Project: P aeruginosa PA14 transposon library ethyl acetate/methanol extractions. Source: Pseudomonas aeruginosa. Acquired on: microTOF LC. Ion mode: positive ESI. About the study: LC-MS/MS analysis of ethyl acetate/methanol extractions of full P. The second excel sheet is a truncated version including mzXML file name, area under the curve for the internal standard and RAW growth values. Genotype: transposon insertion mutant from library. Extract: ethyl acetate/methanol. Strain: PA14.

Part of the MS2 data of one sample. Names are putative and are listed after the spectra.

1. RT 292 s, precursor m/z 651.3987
95.083:51,111.046:60,111.118:55 <C8H15+>,135.116:250 <C10H15+>,136.121:56,153.053:67 <C8H9O3+>,153.129:999 <C10H17O+>,154.131:120,155.132:45,171.138:784 <C10H19O2+>,172.141:54,183.066:40,189.148:128 <C10H21O3+>,201.072:48 <C16H9+>,239.092:83 <C12H15O5+>,274.185:65,275.113:75 <C12H19O7+>,293.130:64 <C23H17+>
2. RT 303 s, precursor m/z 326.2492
105.072:56,158.060:91 <C10H8NO+>,159.069:536,160.076:141 <C10H10NO+>,172.077:702 <C11H10NO+>,173.078:231,184.085:61,185.080:80,186.092:96 <C12H12NO+>,190.035:117,198.091:335 <C13H12NO+>,199.092:90,200.102:75,224.109:51,229.113:51,268.171:56 <C18H22NO+ (C4H10 lost)>,324.228:568,326.249:999 <C22H32NO+ precursor>
3. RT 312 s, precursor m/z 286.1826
146.062:116 <C9H8NO+>,147.067:111,159.061:34,172.076:24,174.055:74 <C10H8NO2+>,175.063:581,176.069:50,186.055:639 <C11H8NO2+>,187.058:54,188.073:135 <C11H10NO2+ (C7H14 lost)>,189.075:21,200.072:52 <C12H10NO2+ (C6H14 lost)>,201.081:20,202.090:60,286.180:999 <C18H24NO2+ precursor>

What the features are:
1 (651.3987): Composition C32H59O13+; not identified further. Class: Fatty Acyls.
2 (326.2492): Likely formula C22H31NO ([M+H]+, ion C22H32NO+). Class: Quinolines and derivatives.
Structure candidates for C22H31NO [M+H]+, most likely first: 2-[(E)-tridec-4-enyl]-1H-quinolin-4-one, CCCCCCCCC=CCCCc1cc(=O)c2ccccc2[nH]1, p=0.30; 3-[(E)-dodec-1-enyl]-2-methyl-1H-quinolin-4-one, CCCCCCCCCCC=Cc1c(C)[nH]c2ccccc2c1=O, p=0.06; other, p=0.64
3 (286.1826): Likely formula C18H23NO2 ([M+H]+, ion C18H24NO2+). Class: Quinolines and derivatives.
Structure candidates for C18H23NO2 [M+H]+, most likely first: 1-hydroxy-2-(non-1-en-1-yl)quinolin-4-one, CCCCCCCC=Cc1cc(=O)c2ccccc2n1O, p=0.30; CCCCCCCC=Cc1[nH]c2ccccc2c(=O)c1O (in silico), p=0.12; other, p=0.58
